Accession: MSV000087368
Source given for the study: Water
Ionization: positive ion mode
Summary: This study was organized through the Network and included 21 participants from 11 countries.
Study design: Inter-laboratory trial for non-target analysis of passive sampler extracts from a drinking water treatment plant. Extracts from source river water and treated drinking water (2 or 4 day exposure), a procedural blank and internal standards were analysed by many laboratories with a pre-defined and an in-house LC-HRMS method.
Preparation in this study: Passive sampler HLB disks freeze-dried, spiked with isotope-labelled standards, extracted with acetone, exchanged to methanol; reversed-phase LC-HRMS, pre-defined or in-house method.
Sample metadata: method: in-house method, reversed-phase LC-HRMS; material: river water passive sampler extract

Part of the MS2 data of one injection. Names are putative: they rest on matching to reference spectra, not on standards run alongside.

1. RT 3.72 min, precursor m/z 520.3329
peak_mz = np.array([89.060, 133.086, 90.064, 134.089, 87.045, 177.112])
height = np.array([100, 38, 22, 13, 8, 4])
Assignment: undecaethylene glycol, C22H46O12, [M+NH4]+, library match (level 2). SMILES C(COCCOCCOCCO)OCCOCCOCCOCCOCCOCCOCCO. (Organooxygen compounds).
Annotated peaks: 87.045: C4H7O2+ | 89.060: C4H9O2+ | 133.086: C6H13O3+ | 177.112: C8H17O4+

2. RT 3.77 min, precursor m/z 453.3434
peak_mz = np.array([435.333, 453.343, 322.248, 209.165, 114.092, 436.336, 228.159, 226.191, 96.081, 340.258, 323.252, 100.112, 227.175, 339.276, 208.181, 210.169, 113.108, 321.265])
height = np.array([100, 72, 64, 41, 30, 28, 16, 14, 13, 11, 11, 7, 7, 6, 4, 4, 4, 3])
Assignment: The ion is C24H45N4O4+. Likely class: Lactams.
Annotated peaks: 96.081: C6H10N+ | 100.112: C6H14N+ | 114.092: C6H12NO+ | 209.165: C12H21N2O+ | 226.191: C12H24N3O+ | 227.175: C12H23N2O2+ | 228.159: C12H22NO3+ | 322.248: C18H32N3O2+ | 339.276: C18H35N4O2+ | 435.333: C24H43N4O3+ (loss of H2O) | 453.343: C24H45N4O4+ precursor

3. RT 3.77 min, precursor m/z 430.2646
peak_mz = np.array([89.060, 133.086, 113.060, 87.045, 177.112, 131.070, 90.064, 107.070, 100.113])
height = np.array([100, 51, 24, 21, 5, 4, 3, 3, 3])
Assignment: Ion C18H40NO10+, likely [M+NH4]+ of C18H36O10; structure open. Likely class: Organooxygen compounds.
Ranked candidates for C18H36O10 [M+NH4]+: 0.10 COC(=O)CCOCCOCCOCCOCCOCCOCCOCCO | 0.06 O=C(O)CCCOCCOCCOCCOCCOCCOCCOCCO (in silico) | 0.03 CC(=O)C(O)COCCOCCOCCOCCOCCOCCOCCO (in silico) | 0.81 none of these
Annotated peaks: 87.045: C4H7O2+ | 89.060: C4H9O2+ | 113.060: C6H9O2+ | 133.086: C6H13O3+ | 177.112: C8H17O4+

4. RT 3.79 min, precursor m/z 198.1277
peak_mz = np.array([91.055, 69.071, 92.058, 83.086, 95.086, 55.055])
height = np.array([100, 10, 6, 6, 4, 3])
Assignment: The ion is C14H16N+. Likely class: Benzene and substituted derivatives.
Annotated peaks: 69.071: C5H9+ | 83.086: C6H11+ | 91.055: C7H7+

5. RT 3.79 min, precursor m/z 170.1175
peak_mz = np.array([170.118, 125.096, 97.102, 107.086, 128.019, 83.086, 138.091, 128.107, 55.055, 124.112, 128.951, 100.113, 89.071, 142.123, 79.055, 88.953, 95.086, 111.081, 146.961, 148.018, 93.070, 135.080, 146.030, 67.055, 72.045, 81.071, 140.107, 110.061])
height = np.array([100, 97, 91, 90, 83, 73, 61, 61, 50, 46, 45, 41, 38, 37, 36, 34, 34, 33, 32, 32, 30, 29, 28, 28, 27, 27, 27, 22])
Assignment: The ion is C9H16NO2+.
Annotated peaks: 55.055: C4H7+ | 67.055: C5H7+ | 72.045: C3H6NO+ (loss of C6H10O) | 79.055: C6H7+ (loss of C3H9NO2) | 81.071: C6H9+ (loss of C3H7NO2) | 83.086: C6H11+ (loss of C3H5NO2) | 93.070: C7H9+ (loss of C2H7NO2) | 95.086: C7H11+ (loss of C2H5NO2) | 97.102: C7H13+ (loss of C2H3NO2) | 100.113: C6H14N+ (loss of C3H2O2) | 107.086: C8H11+ (loss of CH5NO2) | 110.061: C6H8NO+ (loss of C3H8O) | 111.081: C7H11O+ (loss of C2H5NO) | 124.112: C8H14N+ (loss of CH2O2) | 125.096: C8H13O+ (loss of CH3NO) | 128.107: C7H14NO+ (loss of C2H2O) | 135.080: C9H11O+ (loss of H2O + NH3) | 138.091: C8H12NO+ (loss of CH4O) | 140.107: C8H14NO+ (loss of CH2O) | 142.123: C8H16NO+ (loss of CO) | 170.118: C9H16NO2+ precursor

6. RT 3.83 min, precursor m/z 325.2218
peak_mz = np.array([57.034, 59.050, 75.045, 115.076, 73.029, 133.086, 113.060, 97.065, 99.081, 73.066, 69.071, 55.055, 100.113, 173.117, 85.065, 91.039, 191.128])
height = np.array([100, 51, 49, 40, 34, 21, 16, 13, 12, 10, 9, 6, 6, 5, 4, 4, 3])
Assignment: Ion C15H33O7+, likely [M+H]+ of C15H32O7; structure open.
Ranked candidates for C15H32O7 [M+H]+: 0.12 CC(O)COCC(COCC(C)OCC(C)O)OCC(C)O | 0.05 CC(O)COC(C)COCC(O)COC(C)COC(C)CO | 0.83 none of these
Annotated peaks: 55.055: C4H7+ | 57.034: C3H5O+ | 59.050: C3H7O+ | 69.071: C5H9+ | 73.029: C3H5O2+ | 73.066: C4H9O+ | 75.045: C3H7O2+ | 85.065: C5H9O+ | 97.065: C6H9O+ | 99.081: C6H11O+ | 113.060: C6H9O2+ | 115.076: C6H11O2+ | 133.086: C6H13O3+ | 173.117: C9H17O3+

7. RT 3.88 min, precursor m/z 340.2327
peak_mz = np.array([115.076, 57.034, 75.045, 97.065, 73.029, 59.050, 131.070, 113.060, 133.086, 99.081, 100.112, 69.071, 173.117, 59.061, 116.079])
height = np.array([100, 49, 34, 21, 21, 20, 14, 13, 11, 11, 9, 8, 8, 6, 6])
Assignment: Ion C15H34NO7+, likely [M+NH4]+ of C15H30O7; structure open.
Annotated peaks: 57.034: C3H5O+ | 59.050: C3H7O+ | 69.071: C5H9+ | 73.029: C3H5O2+ | 75.045: C3H7O2+ | 97.065: C6H9O+ | 99.081: C6H11O+ | 113.060: C6H9O2+ | 115.076: C6H11O2+ | 131.070: C6H11O3+ | 133.086: C6H13O3+ | 173.117: C9H17O3+

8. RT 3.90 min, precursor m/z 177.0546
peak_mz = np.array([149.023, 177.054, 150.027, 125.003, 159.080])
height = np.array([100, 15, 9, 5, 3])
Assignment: Monoethyl phthalate, CCOC(=O)c1ccccc1C(=O)O or a close isomer (C10H10O4, [M+H-H2O]+).
Ranked candidates for C10H10O4 [M+H-H2O]+: 0.46 Monoethyl phthalate, CCOC(=O)c1ccccc1C(=O)O | 0.54 none of these
Annotated peaks: 149.023: C8H5O3+ (loss of C2H4) | 177.054: C10H9O3+ precursor

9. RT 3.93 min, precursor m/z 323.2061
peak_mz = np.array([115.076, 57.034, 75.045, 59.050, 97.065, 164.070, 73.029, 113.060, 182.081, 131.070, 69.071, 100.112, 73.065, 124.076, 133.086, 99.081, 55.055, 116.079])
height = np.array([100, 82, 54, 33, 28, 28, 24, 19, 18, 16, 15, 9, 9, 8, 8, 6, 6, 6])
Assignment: Ion C15H31O7+, likely [M+H]+ of C15H30O7; structure open.
Annotated peaks: 55.055: C4H7+ | 57.034: C3H5O+ | 59.050: C3H7O+ | 69.071: C5H9+ | 73.029: C3H5O2+ | 73.065: C4H9O+ | 75.045: C3H7O2+ | 97.065: C6H9O+ | 99.081: C6H11O+ | 113.060: C6H9O2+ | 115.076: C6H11O2+ | 131.070: C6H11O3+ | 133.086: C6H13O3+

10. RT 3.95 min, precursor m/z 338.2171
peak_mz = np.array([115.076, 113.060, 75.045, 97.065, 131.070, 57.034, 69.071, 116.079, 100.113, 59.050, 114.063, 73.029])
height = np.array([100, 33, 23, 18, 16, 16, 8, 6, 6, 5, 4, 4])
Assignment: Ion C15H32NO7+, likely [M+NH4]+ of C15H28O7; structure open.
Ranked candidates for C15H28O7 [M+NH4]+: 0.10 1,3-bis[(2,2-dimethyl-1,3-dioxan-5-yl)oxy]propan-2-ol, CC1(C)OCC(OCC(O)COC2COC(C)(C)OC2)CO1 | 0.08 1,3-bis[(2,2-dimethyl-1,3-dioxolan-4-yl)methoxy]propan-2-ol, CC1(C)OCC(COCC(O)COCC2COC(C)(C)O2)O1 | 0.82 none of these
Annotated peaks: 57.034: C3H5O+ | 59.050: C3H7O+ | 69.071: C5H9+ | 75.045: C3H7O2+ | 97.065: C6H9O+ | 113.060: C6H9O2+ | 115.076: C6H11O2+ | 131.070: C6H11O3+

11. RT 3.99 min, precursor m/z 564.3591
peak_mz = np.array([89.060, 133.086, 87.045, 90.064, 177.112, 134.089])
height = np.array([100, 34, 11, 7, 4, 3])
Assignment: Best structure, with high confidence: dodecaethylene glycol, OCCOCCOCCOCCOCCOCCOCCOCCOCCOCCOCCOCCO (C24H50O13, [M+NH4]+). Likely class: Organooxygen compounds.
Ranked candidates for C24H50O13 [M+NH4]+: 0.96 dodecaethylene glycol, OCCOCCOCCOCCOCCOCCOCCOCCOCCOCCOCCOCCO | 0.04 none of these
Annotated peaks: 87.045: C4H7O2+ | 89.060: C4H9O2+ | 133.086: C6H13O3+

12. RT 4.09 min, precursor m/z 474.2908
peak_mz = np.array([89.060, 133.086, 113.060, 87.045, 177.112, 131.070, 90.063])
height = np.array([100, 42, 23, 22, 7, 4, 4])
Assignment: Ion C20H44NO11+, likely [M+NH4]+ of C20H40O11; structure open.
Ranked candidates for C20H40O11 [M+NH4]+: 0.07 O=C(O)CCCOCCOCCOCCOCCOCCOCCOCCOCCO (in silico) | 0.06 COC(=O)CCOCCOCCOCCOCCOCCOCCOCCOCCO | 0.87 none of these
Annotated peaks: 87.045: C4H7O2+ | 89.060: C4H9O2+ | 113.060: C6H9O2+ | 131.070: C6H11O3+ | 133.086: C6H13O3+ | 177.112: C8H17O4+

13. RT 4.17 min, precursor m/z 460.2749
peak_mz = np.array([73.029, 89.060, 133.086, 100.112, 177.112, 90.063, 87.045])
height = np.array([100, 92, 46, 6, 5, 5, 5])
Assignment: Ion C19H42NO11+, likely [M+NH4]+ of C19H38O11; structure open. Likely class: Carboxylic acids and derivatives.
Ranked candidates for C19H38O11 [M+NH4]+: 0.21 O=COCCOCCOCCOCCOCCOCCOCCOCCOCCO (in silico) | 0.79 none of these
Annotated peaks: 73.029: C3H5O2+ | 87.045: C4H7O2+ | 89.060: C4H9O2+ | 133.086: C6H13O3+ | 177.112: C8H17O4+

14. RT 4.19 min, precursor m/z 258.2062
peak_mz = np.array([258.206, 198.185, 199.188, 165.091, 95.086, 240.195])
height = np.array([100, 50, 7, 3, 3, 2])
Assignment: The ion is C14H28NO3+.
Ranked candidates for C14H27NO3 [M+H]+: 0.11 12-acetamidododecanoic acid, CC(=O)NCCCCCCCCCCCC(=O)O | 0.10 CCCCCC1CCCC(CC(=O)O)N1CCO | 0.79 none of these
Annotated peaks: 95.086: C7H11+ | 198.185: C12H24NO+ (loss of C2H4O2) | 258.206: C14H28NO3+ precursor

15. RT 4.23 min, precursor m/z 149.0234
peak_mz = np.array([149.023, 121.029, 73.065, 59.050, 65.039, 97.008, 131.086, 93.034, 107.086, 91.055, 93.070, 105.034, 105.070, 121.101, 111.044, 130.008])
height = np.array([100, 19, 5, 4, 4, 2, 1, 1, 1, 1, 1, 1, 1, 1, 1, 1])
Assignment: The ion is C8H5O3+. Possibly formed in the source.
Annotated peaks: 65.039: C5H5+ (loss of C3O3) | 93.034: C6H5O+ (loss of C2O2) | 121.029: C7H5O2+ (loss of CO) | 149.023: C8H5O3+ precursor

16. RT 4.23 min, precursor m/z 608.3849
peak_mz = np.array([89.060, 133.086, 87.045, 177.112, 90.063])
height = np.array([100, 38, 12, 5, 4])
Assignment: Best structure, with high confidence: HO-PEG13-OH, OCCOCCOCCOCCOCCOCCOCCOCCOCCOCCOCCOCCOCCO (C26H54O14, [M+NH4]+). Likely class: Organooxygen compounds.
Ranked candidates for C26H54O14 [M+NH4]+: 0.97 HO-PEG13-OH, OCCOCCOCCOCCOCCOCCOCCOCCOCCOCCOCCOCCOCCO | 0.03 none of these
Annotated peaks: 87.045: C4H7O2+ | 89.060: C4H9O2+ | 133.086: C6H13O3+ | 177.112: C8H17O4+

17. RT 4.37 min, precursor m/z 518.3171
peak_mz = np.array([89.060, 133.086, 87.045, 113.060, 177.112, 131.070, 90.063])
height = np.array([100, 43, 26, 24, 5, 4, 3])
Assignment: Ion C22H48NO12+, likely [M+NH4]+ of C22H44O12; structure open.
Ranked candidates: 0.10 COC(=O)CCOCCOCCOCCOCCOCCOCCOCCOCCOCCO as [M+NH4]+ | 0.07 OCCOCCOCCOCCOCCOC=COCCOCCOCCOCCOCCO as [M+NH4]+ (in silico) | 0.03 NOCCOCCOCCOCCOCCOCCOCCOCCOCCOCCOCCO as [M+H]+ | 0.80 none of these
Annotated peaks: 87.045: C4H7O2+ | 89.060: C4H9O2+ | 113.060: C6H9O2+ | 131.070: C6H11O3+ | 133.086: C6H13O3+ | 177.112: C8H17O4+

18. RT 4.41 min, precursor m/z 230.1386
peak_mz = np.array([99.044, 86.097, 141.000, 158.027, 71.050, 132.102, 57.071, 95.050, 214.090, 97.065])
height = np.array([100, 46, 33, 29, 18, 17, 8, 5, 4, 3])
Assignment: Ion C11H20NO4+, likely [M+H]+ of C11H19NO4; structure open. Likely class: Carboxylic acids and derivatives.
Ranked candidates for C11H19NO4 [M+H]+: 0.35 4-methyl-2-(4-oxopentanoylamino)pentanoic acid, CC(=O)CCC(=O)NC(CC(C)C)C(=O)O | 0.65 none of these
Annotated peaks: 57.071: C4H9+ | 71.050: C4H7O+ | 86.097: C5H12N+ | 95.050: C6H7O+ | 99.044: C5H7O2+ | 132.102: C6H14NO2+ (loss of C5H6O2)

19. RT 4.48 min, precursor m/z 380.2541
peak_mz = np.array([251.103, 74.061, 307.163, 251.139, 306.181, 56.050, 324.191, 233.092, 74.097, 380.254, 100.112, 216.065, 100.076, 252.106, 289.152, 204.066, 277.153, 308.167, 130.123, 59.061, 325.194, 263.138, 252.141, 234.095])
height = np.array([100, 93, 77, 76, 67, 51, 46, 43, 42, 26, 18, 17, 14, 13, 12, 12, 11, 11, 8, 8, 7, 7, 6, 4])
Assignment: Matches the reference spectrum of Celiprolol. Formula C20H33N3O4, ion [M+H]+, structure CCN(CC)C(=O)Nc1ccc(OCC(O)CNC(C)(C)C)c(C(C)=O)c1. (Organooxygen compounds).
Annotated peaks: 56.050: C3H6N+ | 74.061: C3H8NO+ | 74.097: C4H12N+ | 100.076: C5H10NO+ | 130.123: C7H16NO+ | 204.066: C11H10NO3+ | 251.103: C12H15N2O4+ | 251.139: C13H19N2O3+ | 263.138: C14H19N2O3+ | 306.181: C16H24N3O3+ (loss of C4H10O) | 324.191: C16H26N3O4+ (loss of C4H8) | 380.254: C20H34N3O4+ precursor

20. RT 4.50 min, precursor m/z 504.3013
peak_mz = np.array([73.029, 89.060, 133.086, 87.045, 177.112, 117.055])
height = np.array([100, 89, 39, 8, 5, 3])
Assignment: Ion C21H46NO12+, likely [M+NH4]+ of C21H42O12; structure open. Likely class: Carboxylic acids and derivatives.
Annotated peaks: 73.029: C3H5O2+ | 87.045: C4H7O2+ | 89.060: C4H9O2+ | 133.086: C6H13O3+ | 177.112: C8H17O4+

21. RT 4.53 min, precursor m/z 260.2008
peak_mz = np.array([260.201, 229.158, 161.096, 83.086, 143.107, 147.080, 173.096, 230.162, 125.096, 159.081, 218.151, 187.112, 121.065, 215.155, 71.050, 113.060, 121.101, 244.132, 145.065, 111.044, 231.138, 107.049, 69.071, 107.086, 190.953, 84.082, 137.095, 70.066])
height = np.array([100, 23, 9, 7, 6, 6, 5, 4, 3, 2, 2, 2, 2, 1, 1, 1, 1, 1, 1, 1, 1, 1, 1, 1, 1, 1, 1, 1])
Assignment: The ion is C17H26NO+.
Annotated peaks: 69.071: C5H9+ | 70.066: C4H8N+ | 71.050: C4H7O+ | 83.086: C6H11+ | 84.082: C5H10N+ | 107.049: C7H7O+ | 107.086: C8H11+ | 121.065: C8H9O+ | 121.101: C9H13+ | 125.096: C8H13O+ | 137.095: C9H13O+ | 145.065: C10H9O+ | 147.080: C10H11O+ | 159.081: C11H11O+ | 161.096: C11H13O+ (loss of C6H13N) | 173.096: C12H13O+ (loss of C5H13N) | 187.112: C13H15O+ (loss of C4H11N) | 229.158: C16H21O+ (loss of CH5N) | 260.201: C17H26NO+ precursor

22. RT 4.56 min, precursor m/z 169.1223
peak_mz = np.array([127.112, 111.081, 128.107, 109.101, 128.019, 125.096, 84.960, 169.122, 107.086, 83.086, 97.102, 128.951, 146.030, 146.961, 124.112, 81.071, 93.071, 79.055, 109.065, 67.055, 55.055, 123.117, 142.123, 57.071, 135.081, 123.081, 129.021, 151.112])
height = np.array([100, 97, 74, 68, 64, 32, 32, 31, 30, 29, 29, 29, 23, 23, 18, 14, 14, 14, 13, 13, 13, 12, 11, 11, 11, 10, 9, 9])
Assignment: Ion C10H17O2+, likely [M+H]+ of C10H16O2; structure open.
Annotated peaks: 55.055: C4H7+ | 57.071: C4H9+ | 67.055: C5H7+ | 79.055: C6H7+ (loss of C4H10O2) | 81.071: C6H9+ (loss of C4H8O2) | 83.086: C6H11+ (loss of C4H6O2) | 93.071: C7H9+ (loss of C3H8O2) | 97.102: C7H13+ (loss of C3H4O2) | 107.086: C8H11+ (loss of C2H6O2) | 109.065: C7H9O+ (loss of C3H8O) | 109.101: C8H13+ (loss of C2H4O2) | 111.081: C7H11O+ (loss of C3H6O) | 123.081: C8H11O+ (loss of C2H6O) | 123.117: C9H15+ (loss of CH2O2) | 125.096: C8H13O+ (loss of C2H4O) | 127.112: C8H15O+ (loss of C2H2O) | 135.081: C9H11O+ (loss of CH6O) | 151.112: C10H15O+ (loss of H2O) | 169.122: C10H17O2+ precursor
